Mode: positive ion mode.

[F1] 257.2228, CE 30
MZ: 81.0700 | rel_int: 44 | ann: C6H9+ (loss of C8H20N2O2); MZ: 83.0856 | rel_int: 40 | ann: C6H11+ (loss of C8H18N2O2); MZ: 93.0701 | rel_int: 28 | ann: C7H9+ (loss of C7H20N2O2); MZ: 95.0858 | rel_int: 40 | ann: C7H11+ (loss of C7H18N2O2); MZ: 97.1014 | rel_int: 32 | ann: C7H13+ (loss of C7H16N2O2); MZ: 107.0857 | rel_int: 32 | ann: C8H11+ (loss of C6H18N2O2); MZ: 124.1124 | rel_int: 28 | ann: C8H14N+ (loss of C6H15NO2); MZ: 163.1488 | rel_int: 28 | ann: C12H19+ (loss of C2H10N2O2); MZ: 180.1750 | rel_int: 83 | ann: C12H22N+ (loss of C2H7NO2); MZ: 208.1701 | rel_int: 100 | ann: C13H22NO+ (loss of CH7NO); MZ: 209.1778 | rel_int: 26; MZ: 210.1855 | rel_int: 57 | ann: C13H24NO+ (loss of CH5NO); MZ: 225.1969 | rel_int: 39 | ann: C13H25N2O+ (loss of CH4O); MZ: 257.2222 | rel_int: 39 | ann: C14H29N2O2+ (precursor).
Interpretation: Formula only (level 4): ion C14H29N2O2+; adduct uncertain. Observed at 1.1 min.

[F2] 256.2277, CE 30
MZ: 67.0545 | rel_int: 43 | ann: C5H7+ (loss of C10H23NO2); MZ: 69.0701 | rel_int: 79 | ann: C5H9+ (loss of C10H21NO2); MZ: 81.0699 | rel_int: 78 | ann: C6H9+ (loss of C9H21NO2); MZ: 83.0856 | rel_int: 73 | ann: C6H11+ (loss of C9H19NO2); MZ: 95.0859 | rel_int: 100 | ann: C7H11+ (loss of C8H19NO2); MZ: 97.1013 | rel_int: 93 | ann: C7H13+ (loss of C8H17NO2); MZ: 109.1016 | rel_int: 70 | ann: C8H13+ (loss of C7H17NO2); MZ: 111.1171 | rel_int: 46 | ann: C8H15+ (loss of C7H15NO2); MZ: 121.1012 | rel_int: 53 | ann: C9H13+ (loss of C6H17NO2); MZ: 123.1168 | rel_int: 26 | ann: C9H15+ (loss of C6H15NO2); MZ: 133.1014 | rel_int: 23 | ann: C10H13+ (loss of C5H17NO2); MZ: 203.1802 | rel_int: 81 | ann: C15H23+ (loss of 2 H2O + NH3); MZ: 221.1908 | rel_int: 54 | ann: C15H25O+ (loss of H2O + NH3); MZ: 256.2277 | rel_int: 63 | ann: C15H30NO2+ (precursor).
Interpretation: Ion formula C15H30NO2+; adduct and structure open. Observed at 1.1 min.

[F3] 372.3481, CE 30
MZ: 55.0546 | rel_int: 27 | ann: C4H7+; MZ: 57.0702 | rel_int: 48 | ann: C4H9+; MZ: 69.0700 | rel_int: 72 | ann: C5H9+; MZ: 71.0857 | rel_int: 52 | ann: C5H11+; MZ: 81.0701 | rel_int: 58 | ann: C6H9+; MZ: 83.0857 | rel_int: 94 | ann: C6H11+; MZ: 95.0857 | rel_int: 55 | ann: C7H11+; MZ: 97.1014 | rel_int: 100 | ann: C7H13+; MZ: 107.0705 | rel_int: 67 | ann: C4H11O3+; MZ: 109.1013 | rel_int: 38 | ann: C8H13+; MZ: 111.1170 | rel_int: 50 | ann: C8H15+; MZ: 319.2993 | rel_int: 61; MZ: 354.3367 | rel_int: 49 | ann: C22H44NO2+ (loss of H2O); MZ: 355.3221 | rel_int: 37 | ann: C22H43O3+ (loss of NH3).
Interpretation: Ion formula C22H46NO3+; adduct and structure open. Observed at 1.2 min.

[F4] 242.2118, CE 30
MZ: 69.0702 | rel_int: 31 | ann: C5H9+ (loss of C9H19NO2); MZ: 81.0702 | rel_int: 36 | ann: C6H9+ (loss of C8H19NO2); MZ: 83.0858 | rel_int: 88 | ann: C6H11+ (loss of C8H17NO2); MZ: 95.0857 | rel_int: 100 | ann: C7H11+ (loss of C7H17NO2); MZ: 97.1014 | rel_int: 57 | ann: C7H13+ (loss of C7H15NO2); MZ: 109.1014 | rel_int: 71 | ann: C8H13+ (loss of C6H15NO2); MZ: 121.1013 | rel_int: 19 | ann: C9H13+ (loss of C5H15NO2); MZ: 123.1168 | rel_int: 38 | ann: C9H15+ (loss of C5H13NO2); MZ: 147.1175 | rel_int: 21 | ann: C11H15+ (loss of C3H13NO2); MZ: 189.1642 | rel_int: 67 | ann: C14H21+ (loss of 2 H2O + NH3); MZ: 201.2576 | rel_int: 29; MZ: 207.1754 | rel_int: 56 | ann: C14H23O+ (loss of H2O + NH3); MZ: 225.1862 | rel_int: 18 | ann: C14H25O2+ (loss of NH3); MZ: 242.2123 | rel_int: 37 | ann: C14H28NO2+ (precursor).
Interpretation: Ion formula C14H28NO2+; adduct and structure open. Observed at 1.1 min.

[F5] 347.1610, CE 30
MZ: 115.0392 | rel_int: 3; MZ: 136.0759 | rel_int: 3; MZ: 174.0918 | rel_int: 4; MZ: 216.1021 | rel_int: 2; MZ: 227.1179 | rel_int: 4 | ann: C14H15N2O+ (loss of C4H8O4); MZ: 231.1135 | rel_int: 4; MZ: 240.0906 | rel_int: 3; MZ: 241.0977 | rel_int: 30 | ann: C14H13N2O2+ (loss of C4H10O3); MZ: 255.1133 | rel_int: 53 | ann: C15H15N2O2+ (loss of C3H8O3); MZ: 283.1083 | rel_int: 100 | ann: C16H15N2O3+ (loss of C2H8O2); MZ: 315.1345 | rel_int: 41 | ann: C17H19N2O4+ (loss of CH4O); MZ: 329.1503 | rel_int: 4 | ann: C18H21N2O4+ (loss of H2O).
Interpretation: C18H23N2O5+; most likely C18H22N2O5 as [M+H]+. No structure assigned. Observed at 1.2 min.

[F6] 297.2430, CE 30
MZ: 67.0545 | rel_int: 22 | ann: C5H7+; MZ: 69.0700 | rel_int: 33 | ann: C5H9+; MZ: 81.0700 | rel_int: 33 | ann: C6H9+; MZ: 83.0856 | rel_int: 25 | ann: C6H11+; MZ: 95.0856 | rel_int: 41 | ann: C7H11+; MZ: 107.0859 | rel_int: 24 | ann: C8H11+ (loss of C10H22O3); MZ: 109.1011 | rel_int: 26 | ann: C8H13+ (loss of C10H20O3); MZ: 121.1014 | rel_int: 23 | ann: C9H13+ (loss of C9H20O3); MZ: 135.1171 | rel_int: 45 | ann: C10H15+ (loss of C8H18O3); MZ: 153.1277 | rel_int: 48 | ann: C10H17O+ (loss of C8H16O2); MZ: 183.1382 | rel_int: 100 | ann: C11H19O2+ (loss of C7H14O); MZ: 251.2382 | rel_int: 34 | ann: C17H31O+ (loss of CH2O2); MZ: 269.1284 | rel_int: 24; MZ: 279.2318 | rel_int: 65 | ann: C18H31O2+ (loss of H2O).
Interpretation: Ion formula C18H33O3+; adduct and structure open. Observed at 1.1 min.

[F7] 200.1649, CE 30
MZ: 67.0545 | rel_int: 39 | ann: C5H7+ (loss of C6H15NO2); MZ: 69.0701 | rel_int: 21 | ann: C5H9+ (loss of C6H13NO2); MZ: 71.0493 | rel_int: 23 | ann: C4H7O+ (loss of C7H15NO); MZ: 81.0701 | rel_int: 100 | ann: C6H9+ (loss of C5H13NO2); MZ: 85.0650 | rel_int: 53 | ann: C5H9O+ (loss of C6H13NO); MZ: 95.0857 | rel_int: 92 | ann: C7H11+ (loss of C4H11NO2); MZ: 121.1016 | rel_int: 11 | ann: C9H13+ (loss of C2H9NO2); MZ: 123.1170 | rel_int: 18 | ann: C9H15+ (loss of C2H7NO2); MZ: 137.1330 | rel_int: 11 | ann: C10H17+ (loss of CH5NO2); MZ: 141.0010 | rel_int: 15; MZ: 147.1172 | rel_int: 55 | ann: C11H15+ (loss of 2 H2O + NH3); MZ: 165.1279 | rel_int: 46 | ann: C11H17O+ (loss of H2O + NH3); MZ: 183.1385 | rel_int: 28 | ann: C11H19O2+ (loss of NH3); MZ: 200.1650 | rel_int: 11 | ann: C11H22NO2+ (precursor).
Interpretation: Ion formula C11H22NO2+; adduct and structure open. Observed at 1.2 min.

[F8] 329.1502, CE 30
MZ: 98.9844 | rel_int: 36; MZ: 115.0392 | rel_int: 17 | ann: C5H7O3+; MZ: 162.0913 | rel_int: 11 | ann: C10H12NO+ (loss of C8H9NO3); MZ: 172.0762 | rel_int: 9 | ann: C11H10NO+ (loss of C7H11NO3); MZ: 215.1184 | rel_int: 25 | ann: C13H15N2O+ (loss of C5H6O3); MZ: 227.1185 | rel_int: 11 | ann: C14H15N2O+ (loss of C4H6O3); MZ: 228.1259 | rel_int: 7 | ann: C14H16N2O+•; MZ: 241.1343 | rel_int: 8 | ann: C15H17N2O+ (loss of C3H4O3); MZ: 252.1018 | rel_int: 9 | ann: C16H14NO2+ (loss of C2H7NO2); MZ: 255.1132 | rel_int: 16 | ann: C15H15N2O2+ (loss of C3H6O2); MZ: 269.1290 | rel_int: 55 | ann: C16H17N2O2+ (loss of C2H4O2); MZ: 297.1236 | rel_int: 24 | ann: C17H17N2O3+ (loss of CH4O); MZ: 301.1548 | rel_int: 9 | ann: C17H21N2O3+ (loss of CO); MZ: 329.1501 | rel_int: 100 | ann: C18H21N2O4+ (precursor).
Interpretation: Ion formula C18H21N2O4+; adduct and structure open. Observed at 1.0 min.

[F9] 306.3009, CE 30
MZ: 57.0702 | rel_int: 68 | ann: C4H9+; MZ: 71.0857 | rel_int: 72 | ann: C5H11+; MZ: 85.1013 | rel_int: 57 | ann: C6H13+; MZ: 89.0598 | rel_int: 42; MZ: 95.0855 | rel_int: 8 | ann: C7H11+; MZ: 107.0706 | rel_int: 100 | ann: C4H11O3+ (loss of C13H29N); MZ: 113.0604 | rel_int: 32; MZ: 131.0494 | rel_int: 53; MZ: 149.0600 | rel_int: 21; MZ: 200.7724 | rel_int: 9; MZ: 209.0805 | rel_int: 7; MZ: 229.0169 | rel_int: 51; MZ: 288.2049 | rel_int: 8; MZ: 289.0381 | rel_int: 49.
Interpretation: C17H40NO3+; most likely C17H36O3 as [M+NH4]+. No structure assigned. Observed at 1.0 min.
Structure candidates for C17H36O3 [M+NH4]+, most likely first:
2-(2-tridecoxyethoxy)ethanol, CCCCCCCCCCCCCOCCOCCO, p=0.15
something else, p=0.85

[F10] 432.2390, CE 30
MZ: 69.0336 | rel_int: 6 | ann: C4H5O+; MZ: 93.0698 | rel_int: 3; MZ: 105.0701 | rel_int: 100 | ann: C8H9+; MZ: 119.0859 | rel_int: 6 | ann: C9H11+; MZ: 121.0650 | rel_int: 27 | ann: C8H9O+; MZ: 129.0547 | rel_int: 5 | ann: C6H9O3+; MZ: 147.0651 | rel_int: 5 | ann: C6H11O4+; MZ: 267.1231 | rel_int: 5 | ann: C14H19O5+ (loss of C10H15NO); MZ: 387.1809 | rel_int: 10 | ann: C22H27O6+ (loss of C2H7N).
Interpretation: Tentative composition C24H34NO6+. Observed at 1.2 min.

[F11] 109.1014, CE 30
MZ: 55.0545 | rel_int: 5 | ann: C4H7+ (loss of C4H6); MZ: 67.0545 | rel_int: 100 | ann: C5H7+ (loss of C3H6); MZ: 79.0541 | rel_int: 3; MZ: 81.0699 | rel_int: 28 | ann: C6H9+ (loss of C2H4); MZ: 109.1015 | rel_int: 85 | ann: C8H13+ (precursor).
Interpretation: Ion formula C8H13+; adduct and structure open. Observed at 1.2 min.

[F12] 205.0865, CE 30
MZ: 87.0440 | rel_int: 2 | ann: C4H7O2+ (loss of C8H6O); MZ: 145.0649 | rel_int: 2 | ann: C10H9O+ (loss of C2H4O2); MZ: 149.0236 | rel_int: 2 | ann: C8H5O3+ (loss of C4H8); MZ: 163.0755 | rel_int: 7 | ann: C10H11O2+ (loss of C2H2O); MZ: 199.7803 | rel_int: 1; MZ: 205.0863 | rel_int: 100 | ann: C12H13O3+ (precursor).
Interpretation: Ion formula C12H13O3+; adduct and structure open. Observed at 1.0 min.

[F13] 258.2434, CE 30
MZ: 57.0702 | rel_int: 8 | ann: C4H9+; MZ: 62.0604 | rel_int: 8 | ann: C2H8NO+ (loss of C13H24O); MZ: 71.0857 | rel_int: 5 | ann: C5H11+ (loss of C10H21NO2); MZ: 72.0445 | rel_int: 8 | ann: C3H6NO+ (loss of C12H26O); MZ: 85.1012 | rel_int: 3; MZ: 181.1786 | rel_int: 3; MZ: 209.1731 | rel_int: 4; MZ: 212.2376 | rel_int: 6 | ann: C14H30N+ (loss of CH2O2); MZ: 230.2281 | rel_int: 2; MZ: 230.2483 | rel_int: 97 | ann: C14H32NO+ (loss of CO); MZ: 240.2326 | rel_int: 34 | ann: C15H30NO+ (loss of H2O); MZ: 258.2435 | rel_int: 100 | ann: C15H32NO2+ (precursor).
Interpretation: C15H32NO2+; most likely C15H31NO2 as [M+H]+. No structure assigned. Likely class: Carboxylic acids and derivatives. Observed at 1.1 min.
Structure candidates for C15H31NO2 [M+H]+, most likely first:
CCCCCCCCCCCCN(C=O)CCO (in silico), p=0.20
something else, p=0.80

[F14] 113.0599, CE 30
MZ: 69.0337 | rel_int: 69 | ann: C4H5O+ (loss of C2H4O); MZ: 70.0655 | rel_int: 6; MZ: 96.0810 | rel_int: 14; MZ: 113.0600 | rel_int: 100 | ann: C6H9O2+ (precursor).
Interpretation: Ion formula C6H9O2+; adduct and structure open. Observed at 1.0 min.
Structure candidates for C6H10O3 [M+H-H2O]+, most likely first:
(Hydroxyethyl)methacrylate, C=C(C)C(=O)OCCO, p=0.42
2-hydroxyethyl but-2-enoate, CC=CC(=O)OCCO, p=0.04
something else, p=0.54

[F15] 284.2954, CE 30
MZ: 57.0702 | rel_int: 5 | ann: C4H9+; MZ: 60.0447 | rel_int: 10 | ann: C2H6NO+; MZ: 71.0704 | rel_int: 1; MZ: 71.0751 | rel_int: 1; MZ: 71.0856 | rel_int: 3 | ann: C5H11+; MZ: 85.1011 | rel_int: 2 | ann: C6H13+ (loss of C12H25NO); MZ: 116.0345 | rel_int: 6; MZ: 284.2953 | rel_int: 100 | ann: C18H38NO+ (precursor).
Interpretation: C18H38NO+; most likely C18H37NO as [M+H]+. No structure assigned. Observed at 1.0 min.
Structure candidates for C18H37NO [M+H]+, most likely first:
N-hexadecylacetamide, CCCCCCCCCCCCCCCCNC(C)=O, p=0.40
something else, p=0.60

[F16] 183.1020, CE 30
MZ: 71.0493 | rel_int: 20 | ann: C4H7O+ (loss of C6H8O2); MZ: 81.0701 | rel_int: 42 | ann: C6H9+ (loss of C4H6O3); MZ: 95.0856 | rel_int: 53 | ann: C7H11+ (loss of C3H4O3); MZ: 97.0649 | rel_int: 20 | ann: C6H9O+ (loss of C4H6O2); MZ: 99.0442 | rel_int: 100 | ann: C5H7O2+ (loss of C5H8O); MZ: 119.0857 | rel_int: 19 | ann: C9H11+ (loss of CH2O2 + H2O); MZ: 123.0807 | rel_int: 55 | ann: C8H11O+ (loss of C2H4O2); MZ: 125.0600 | rel_int: 43 | ann: C7H9O2+ (loss of C3H6O); MZ: 127.0756 | rel_int: 20 | ann: C7H11O2+ (loss of C3H4O); MZ: 137.0967 | rel_int: 34 | ann: C9H13O+ (loss of CH2O2); MZ: 155.1070 | rel_int: 37 | ann: C9H15O2+ (loss of CO); MZ: 155.9754 | rel_int: 17; MZ: 165.0914 | rel_int: 56 | ann: C10H13O2+ (loss of H2O); MZ: 183.1019 | rel_int: 80 | ann: C10H15O3+ (precursor).
Interpretation: Ion formula C10H15O3+; adduct and structure open. Observed at 1.2 min.

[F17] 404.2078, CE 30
MZ: 69.0337 | rel_int: 10 | ann: C4H5O+; MZ: 93.0702 | rel_int: 4; MZ: 105.0701 | rel_int: 100 | ann: C8H9+; MZ: 111.0442 | rel_int: 3; MZ: 121.0649 | rel_int: 42 | ann: C8H9O+; MZ: 129.0549 | rel_int: 4; MZ: 147.0653 | rel_int: 6 | ann: C6H11O4+; MZ: 234.0616 | rel_int: 2; MZ: 267.1232 | rel_int: 3; MZ: 343.8076 | rel_int: 2; MZ: 387.1803 | rel_int: 3.
Interpretation: C22H30NO6+; most likely C22H26O6 as [M+NH4]+. No structure assigned. Observed at 1.2 min.
Structure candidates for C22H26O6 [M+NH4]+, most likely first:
Cc1ccc(C2OC3COC(c4ccc(C)cc4)OC3C(C(O)CO)O2)cc1, p=0.47
Cc1ccc(C2OCC(C(O)C(O)C3COC(c4ccc(C)cc4)O3)O2)cc1, p=0.09
Cc1ccccc1C1OC2COC(c3ccccc3C)OC2C(C(O)CO)O1, p=0.04
Cc1ccc(C2OCC(C3OC(c4ccc(C)cc4)OC3C(O)CO)O2)cc1, p=0.03
something else, p=0.37

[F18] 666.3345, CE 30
MZ: 55.0548 | rel_int: 3; MZ: 83.0492 | rel_int: 5 | ann: C5H7O+; MZ: 111.0442 | rel_int: 11 | ann: C6H7O2+; MZ: 129.0549 | rel_int: 4; MZ: 155.0705 | rel_int: 100 | ann: C8H11O3+; MZ: 173.0812 | rel_int: 25 | ann: C8H13O4+; MZ: 198.9746 | rel_int: 3; MZ: 217.1074 | rel_int: 36 | ann: C10H17O5+; MZ: 261.1344 | rel_int: 3; MZ: 389.1823 | rel_int: 6 | ann: C18H29O9+; MZ: 433.2059 | rel_int: 6; MZ: 605.2784 | rel_int: 11; MZ: 649.3080 | rel_int: 92 | ann: C30H49O15+ (loss of NH3).
Interpretation: C30H52NO15+; most likely C30H48O15 as [M+NH4]+. No structure assigned. Likely class: Carboxylic acids and derivatives. Observed at 1.1 min.
Structure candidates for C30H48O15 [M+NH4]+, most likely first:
O=C1CCCCC(=O)OCCOCCOC(=O)CCCCC(=O)OCCOCCOC(=O)CCCCC(=O)OCCOCCO1 (in silico), p=0.21
something else, p=0.79

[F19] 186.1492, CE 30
MZ: 55.0546 | rel_int: 7 | ann: C4H7+ (loss of C6H13NO2); MZ: 67.0545 | rel_int: 48 | ann: C5H7+ (loss of C5H13NO2); MZ: 71.0493 | rel_int: 19 | ann: C4H7O+ (loss of C6H13NO); MZ: 81.0701 | rel_int: 100 | ann: C6H9+ (loss of C4H11NO2); MZ: 83.0854 | rel_int: 6 | ann: C6H11+ (loss of C4H9NO2); MZ: 85.0649 | rel_int: 31 | ann: C5H9O+ (loss of C5H11NO); MZ: 91.0545 | rel_int: 10 | ann: C7H7+ (loss of C3H13NO2); MZ: 107.0856 | rel_int: 6 | ann: C8H11+ (loss of C2H9NO2); MZ: 109.1014 | rel_int: 12 | ann: C8H13+ (loss of C2H7NO2); MZ: 123.1171 | rel_int: 41 | ann: C9H15+ (loss of CH5NO2); MZ: 133.1015 | rel_int: 28 | ann: C10H13+ (loss of 2 H2O + NH3); MZ: 151.1122 | rel_int: 17 | ann: C10H15O+ (loss of H2O + NH3); MZ: 169.1228 | rel_int: 12 | ann: C10H17O2+ (loss of NH3); MZ: 186.1489 | rel_int: 10 | ann: C10H20NO2+ (precursor).
Interpretation: Ion formula C10H20NO2+; adduct and structure open. Observed at 1.2 min.

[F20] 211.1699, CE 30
MZ: 55.0546 | rel_int: 31 | ann: C4H7+ (loss of C9H16O2); MZ: 67.0544 | rel_int: 32 | ann: C5H7+ (loss of C8H16O2); MZ: 69.0700 | rel_int: 33 | ann: C5H9+ (loss of C8H14O2); MZ: 81.0700 | rel_int: 51 | ann: C6H9+ (loss of C7H14O2); MZ: 83.0856 | rel_int: 47 | ann: C6H11+ (loss of C7H12O2); MZ: 93.0700 | rel_int: 22 | ann: C7H9+ (loss of C6H14O2); MZ: 95.0857 | rel_int: 100 | ann: C7H11+ (loss of C6H12O2); MZ: 97.1013 | rel_int: 32 | ann: C7H13+ (loss of C6H10O2); MZ: 109.1014 | rel_int: 56 | ann: C8H13+ (loss of C5H10O2); MZ: 119.0856 | rel_int: 29; MZ: 133.1013 | rel_int: 29 | ann: C10H13+ (loss of C3H10O2); MZ: 166.1597 | rel_int: 31; MZ: 175.1486 | rel_int: 65 | ann: C13H19+ (loss of 2 H2O); MZ: 193.1592 | rel_int: 26 | ann: C13H21O+ (loss of H2O).
Interpretation: Ion formula C13H23O2+; adduct and structure open. Observed at 1.1 min.

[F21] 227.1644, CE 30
MZ: 69.0338 | rel_int: 14 | ann: C4H5O+ (loss of C9H18O2); MZ: 71.0492 | rel_int: 42 | ann: C4H7O+ (loss of C9H16O2); MZ: 81.0699 | rel_int: 39 | ann: C6H9+ (loss of C7H14O3); MZ: 95.0858 | rel_int: 16 | ann: C7H11+ (loss of C6H12O3); MZ: 99.0443 | rel_int: 21 | ann: C5H7O2+ (loss of C8H16O); MZ: 99.0805 | rel_int: 16 | ann: C6H11O+ (loss of C7H12O2); MZ: 109.1013 | rel_int: 100 | ann: C8H13+ (loss of C5H10O3); MZ: 123.0807 | rel_int: 45 | ann: C8H11O+ (loss of C5H12O2); MZ: 125.0963 | rel_int: 68 | ann: C8H13O+ (loss of C5H10O2); MZ: 133.1013 | rel_int: 21 | ann: C10H13+ (loss of C3H10O3); MZ: 151.1120 | rel_int: 57 | ann: C10H15O+ (loss of C3H8O2); MZ: 191.1431 | rel_int: 16 | ann: C13H19O+ (loss of 2 H2O); MZ: 209.1541 | rel_int: 74 | ann: C13H21O2+ (loss of H2O); MZ: 210.1850 | rel_int: 15.
Interpretation: Ion formula C13H23O3+; adduct and structure open. Observed at 1.2 min.

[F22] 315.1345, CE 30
MZ: 136.0759 | rel_int: 5 | ann: C8H10NO+ (loss of C9H9NO3); MZ: 138.0553 | rel_int: 3 | ann: C7H8NO2+ (loss of C10H11NO2); MZ: 150.0915 | rel_int: 2 | ann: C9H12NO+ (loss of C8H7NO3); MZ: 174.0915 | rel_int: 3 | ann: C11H12NO+ (loss of C6H7NO3); MZ: 178.0872 | rel_int: 3 | ann: C10H12NO2+ (loss of C7H7NO2); MZ: 231.1140 | rel_int: 3 | ann: C13H15N2O2+ (loss of C4H4O2); MZ: 243.1133 | rel_int: 5 | ann: C14H15N2O2+ (loss of C3H4O2); MZ: 245.1294 | rel_int: 2 | ann: C14H17N2O2+ (loss of C3H2O2); MZ: 255.1136 | rel_int: 3 | ann: C15H15N2O2+ (loss of C2H4O2); MZ: 269.1285 | rel_int: 4 | ann: C16H17N2O2+ (loss of CH2O2); MZ: 273.1231 | rel_int: 3 | ann: C15H17N2O3+ (loss of C2H2O); MZ: 287.1390 | rel_int: 5 | ann: C16H19N2O3+ (loss of CO); MZ: 297.1241 | rel_int: 4 | ann: C17H17N2O3+ (loss of H2O); MZ: 315.1343 | rel_int: 100 | ann: C17H19N2O4+ (precursor).
Interpretation: C17H19N2O4+; most likely C17H18N2O4 as [M+H]+. No structure assigned. Observed at 1.1 min.

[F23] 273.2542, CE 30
MZ: 69.0698 | rel_int: 4; MZ: 81.0700 | rel_int: 6 | ann: C6H9+ (loss of C9H24N2O2); MZ: 83.0858 | rel_int: 14 | ann: C6H11+ (loss of C9H22N2O2); MZ: 95.0856 | rel_int: 26 | ann: C7H11+ (loss of C8H22N2O2); MZ: 97.1014 | rel_int: 6 | ann: C7H13+ (loss of C8H20N2O2); MZ: 107.0855 | rel_int: 3; MZ: 109.1014 | rel_int: 19 | ann: C8H13+ (loss of C7H20N2O2); MZ: 119.0855 | rel_int: 4 | ann: C9H11+ (loss of C6H22N2O2); MZ: 133.1017 | rel_int: 5 | ann: C10H13+ (loss of C5H20N2O2); MZ: 175.1484 | rel_int: 36; MZ: 193.1597 | rel_int: 29; MZ: 211.1695 | rel_int: 20; MZ: 228.1964 | rel_int: 100 | ann: C13H26NO2+ (loss of C2H7N); MZ: 229.1801 | rel_int: 12.
Interpretation: Ion formula C15H33N2O2+; adduct and structure open. This ion alone may not settle the call. Observed at 1.1 min.

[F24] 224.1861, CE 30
MZ: 59.0494 | rel_int: 23 | ann: C3H7O+ (loss of C7H19NO3); MZ: 73.0649 | rel_int: 100 | ann: C4H9O+ (loss of C6H17NO3); MZ: 131.1068 | rel_int: 24 | ann: C7H15O2+ (loss of C3H11NO2); MZ: 155.9749 | rel_int: 23; MZ: 156.9842 | rel_int: 6; MZ: 174.9935 | rel_int: 5; MZ: 177.9568 | rel_int: 17; MZ: 200.9731 | rel_int: 32; MZ: 207.1591 | rel_int: 5 | ann: C10H23O4+ (loss of NH3).
Interpretation: C10H26NO4+; most likely C10H22O4 as [M+NH4]+. No structure assigned. Likely class: Organooxygen compounds. Observed at 1.1 min.
Structure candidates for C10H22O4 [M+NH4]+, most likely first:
COCC(C)OCC(C)OCC(C)O, p=0.25
something else, p=0.75

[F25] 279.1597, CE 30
MZ: 57.0702 | rel_int: 18 | ann: C4H9+; MZ: 149.0236 | rel_int: 100 | ann: C8H5O3+ (loss of C8H18O); MZ: 167.0344 | rel_int: 3.
Interpretation: Ion formula C16H23O4+; adduct and structure open. Likely class: Benzene and substituted derivatives. Observed at 1.0 min.

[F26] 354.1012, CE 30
MZ: 69.0701 | rel_int: 2; MZ: 84.0809 | rel_int: 3; MZ: 86.0965 | rel_int: 11 | ann: C5H12N+; MZ: 112.0758 | rel_int: 6 | ann: C6H10NO+; MZ: 123.0442 | rel_int: 4 | ann: C7H7O2+; MZ: 147.0445 | rel_int: 2; MZ: 152.1072 | rel_int: 5 | ann: C9H14NO+; MZ: 161.0598 | rel_int: 5 | ann: C10H9O2+ (loss of C6H11NO4S); MZ: 189.0549 | rel_int: 51 | ann: C11H9O3+ (loss of C5H11NO3S); MZ: 269.0118 | rel_int: 4; MZ: 273.1367 | rel_int: 2; MZ: 274.1442 | rel_int: 100 | ann: C16H20NO3+ (loss of SO3); MZ: 354.1011 | rel_int: 52 | ann: C16H20NO6S+ (precursor).
Interpretation: C16H20NO6S+; most likely C16H19NO6S as [M+H]+. No structure assigned. Observed at 1.1 min.
Structure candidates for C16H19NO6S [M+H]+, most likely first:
O=C(C=CC=Cc1ccc(O)c(OS(=O)(=O)O)c1)N1CCCCC1 (in silico), p=0.08
O=C(C=CC=Cc1ccc(OS(=O)(=O)O)c(O)c1)N1CCCCC1 (in silico), p=0.07
something else, p=0.85

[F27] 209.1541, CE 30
MZ: 67.0545 | rel_int: 43 | ann: C5H7+ (loss of C8H14O2); MZ: 81.0700 | rel_int: 100 | ann: C6H9+ (loss of C7H12O2); MZ: 93.0701 | rel_int: 30 | ann: C7H9+ (loss of C6H12O2); MZ: 95.0857 | rel_int: 97 | ann: C7H11+ (loss of C6H10O2); MZ: 97.0650 | rel_int: 19 | ann: C6H9O+ (loss of C7H12O); MZ: 107.0857 | rel_int: 38 | ann: C8H11+ (loss of C5H10O2); MZ: 109.1013 | rel_int: 19 | ann: C8H13+ (loss of C5H8O2); MZ: 131.0859 | rel_int: 22 | ann: C10H11+ (loss of C3H10O2); MZ: 149.1327 | rel_int: 25 | ann: C11H17+ (loss of C2H4O2); MZ: 163.1484 | rel_int: 20 | ann: C12H19+ (loss of CH2O2); MZ: 173.1329 | rel_int: 52 | ann: C13H17+ (loss of 2 H2O); MZ: 174.1363 | rel_int: 19; MZ: 191.1435 | rel_int: 25 | ann: C13H19O+ (loss of H2O); MZ: 209.1541 | rel_int: 93 | ann: C13H21O2+ (precursor).
Interpretation: Ion formula C13H21O2+; adduct and structure open. Observed at 1.1 min.

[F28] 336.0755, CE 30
MZ: 123.1173 | rel_int: 6 | ann: C9H15+; MZ: 161.0604 | rel_int: 5 | ann: C10H9O2+ (loss of C2H9NO6S); MZ: 163.0392 | rel_int: 84 | ann: C9H7O3+ (loss of C3H11NO5S); MZ: 203.0707 | rel_int: 2; MZ: 218.9966 | rel_int: 2; MZ: 221.0813 | rel_int: 40; MZ: 242.9963 | rel_int: 100 | ann: C9H7O6S+ (loss of C3H11NO2); MZ: 261.0078 | rel_int: 2; MZ: 301.0381 | rel_int: 81 | ann: C12H13O7S+ (loss of H2O + NH3); MZ: 319.0495 | rel_int: 2.
Interpretation: C12H18NO8S+; most likely C12H14O8S as [M+NH4]+. No structure assigned. Observed at 1.2 min.

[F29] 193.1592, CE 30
MZ: 59.0495 | rel_int: 14 | ann: C3H7O+ (loss of C10H14); MZ: 67.0546 | rel_int: 12 | ann: C5H7+ (loss of C8H14O); MZ: 81.0700 | rel_int: 25 | ann: C6H9+ (loss of C7H12O); MZ: 93.0701 | rel_int: 18 | ann: C7H9+ (loss of C6H12O); MZ: 95.0858 | rel_int: 36 | ann: C7H11+ (loss of C6H10O); MZ: 105.0703 | rel_int: 15 | ann: C8H9+ (loss of C5H12O); MZ: 107.0859 | rel_int: 14 | ann: C8H11+ (loss of C5H10O); MZ: 109.1012 | rel_int: 23 | ann: C8H13+ (loss of C5H8O); MZ: 119.0858 | rel_int: 30 | ann: C9H11+ (loss of C4H10O); MZ: 133.1015 | rel_int: 31 | ann: C10H13+ (loss of C3H8O); MZ: 147.1173 | rel_int: 21 | ann: C11H15+ (loss of C2H6O); MZ: 149.1327 | rel_int: 20 | ann: C11H17+ (loss of C2H4O); MZ: 175.1486 | rel_int: 90 | ann: C13H19+ (loss of H2O); MZ: 193.1592 | rel_int: 100 | ann: C13H21O+ (precursor).
Interpretation: Ion formula C13H21O+; adduct and structure open. Possibly formed in the source. Observed at 1.1 min.

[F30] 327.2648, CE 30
MZ: 73.0649 | rel_int: 2; MZ: 98.9841 | rel_int: 3; MZ: 100.0759 | rel_int: 100 | ann: C5H10NO+; MZ: 210.1859 | rel_int: 19 | ann: C13H24NO+ (loss of C5H11NO2); MZ: 282.2430 | rel_int: 10 | ann: C17H32NO2+ (loss of CH3NO); MZ: 299.2699 | rel_int: 6 | ann: C17H35N2O2+ (loss of CO); MZ: 310.2384 | rel_int: 9 | ann: C18H32NO3+ (loss of NH3); MZ: 327.2650 | rel_int: 29 | ann: C18H35N2O3+ (precursor).
Interpretation: Ion formula C18H35N2O3+; adduct and structure open. Observed at 1.2 min.

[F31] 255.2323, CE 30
MZ: 57.0338 | rel_int: 27 | ann: C3H5O+ (loss of C13H26O); MZ: 57.0702 | rel_int: 25 | ann: C4H9+ (loss of C12H22O2); MZ: 81.0699 | rel_int: 29 | ann: C6H9+ (loss of C10H22O2); MZ: 83.0856 | rel_int: 23 | ann: C6H11+ (loss of C10H20O2); MZ: 85.0649 | rel_int: 13 | ann: C5H9O+ (loss of C11H22O); MZ: 95.0857 | rel_int: 53 | ann: C7H11+ (loss of C9H20O2); MZ: 97.1015 | rel_int: 26 | ann: C7H13+ (loss of C9H18O2); MZ: 109.1014 | rel_int: 51 | ann: C8H13+ (loss of C8H18O2); MZ: 121.1012 | rel_int: 12 | ann: C9H13+ (loss of C7H18O2); MZ: 123.1168 | rel_int: 36 | ann: C9H15+ (loss of C7H16O2); MZ: 135.1171 | rel_int: 13 | ann: C10H15+ (loss of C6H16O2); MZ: 149.1326 | rel_int: 12; MZ: 219.2106 | rel_int: 30 | ann: C16H27+ (loss of 2 H2O); MZ: 255.2340 | rel_int: 100 | ann: C16H31O2+ (precursor).
Interpretation: C16H31O2+; most likely C16H30O2 as [M+H]+. No structure assigned. Observed at 1.0 min.

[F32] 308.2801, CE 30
MZ: 57.0702 | rel_int: 29 | ann: C4H9+; MZ: 69.0702 | rel_int: 3; MZ: 71.0856 | rel_int: 27 | ann: C5H11+; MZ: 83.0858 | rel_int: 2; MZ: 85.1013 | rel_int: 25 | ann: C6H13+; MZ: 89.0598 | rel_int: 100; MZ: 107.0704 | rel_int: 10 | ann: C4H11O3+; MZ: 133.0862 | rel_int: 30; MZ: 141.1639 | rel_int: 3; MZ: 151.0969 | rel_int: 74 | ann: C6H15O4+ (loss of C10H23N); MZ: 185.1544 | rel_int: 13; MZ: 229.2171 | rel_int: 3; MZ: 291.2529 | rel_int: 48 | ann: C16H35O4+ (loss of NH3); MZ: 304.1795 | rel_int: 3.
Interpretation: C16H38NO4+; most likely C16H34O4 as [M+NH4]+. No structure assigned. Likely class: Organooxygen compounds. Observed at 1.1 min.
Structure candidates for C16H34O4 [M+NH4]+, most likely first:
2-[2-(2-decoxyethoxy)ethoxy]ethanol, CCCCCCCCCCOCCOCCOCCO, p=0.49
2-[2-[2-(8-methylnonoxy)ethoxy]ethoxy]ethanol, CC(C)CCCCCCCOCCOCCOCCO, p=0.14
2-[2-[2-(3-methylnonoxy)ethoxy]ethoxy]ethanol, CCCCCCC(C)CCOCCOCCOCCO, p=0.06
2-[2-[2-(7-methylnonoxy)ethoxy]ethoxy]ethanol, CCC(C)CCCCCCOCCOCCOCCO, p=0.04
something else, p=0.27

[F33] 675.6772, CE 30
MZ: 57.0702 | rel_int: 12 | ann: C4H9+; MZ: 69.0701 | rel_int: 14 | ann: C5H9+; MZ: 71.0856 | rel_int: 9 | ann: C5H11+; MZ: 81.0700 | rel_int: 10 | ann: C6H9+; MZ: 83.0856 | rel_int: 19 | ann: C6H11+; MZ: 95.0857 | rel_int: 11 | ann: C7H11+; MZ: 97.1014 | rel_int: 17 | ann: C7H13+; MZ: 109.1014 | rel_int: 8 | ann: C8H13+; MZ: 111.1170 | rel_int: 10 | ann: C8H15+; MZ: 121.1014 | rel_int: 7 | ann: C9H13+; MZ: 135.1170 | rel_int: 8 | ann: C10H15+; MZ: 303.3052 | rel_int: 13 | ann: C22H39+; MZ: 321.3157 | rel_int: 25 | ann: C22H41O+; MZ: 338.3422 | rel_int: 100 | ann: C22H44NO+.
Interpretation: Ion formula C44H87N2O2+; adduct and structure open. Likely class: Fatty Acyls. Observed at 1.0 min.

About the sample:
Instrument: Thermo Q Exactive Plus Orbitrap
Study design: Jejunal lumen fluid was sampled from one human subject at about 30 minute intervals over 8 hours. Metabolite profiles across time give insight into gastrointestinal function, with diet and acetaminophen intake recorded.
Run type: pooled QC
Method: HILIC, positive mode
This injection: material: Jejunum
Project: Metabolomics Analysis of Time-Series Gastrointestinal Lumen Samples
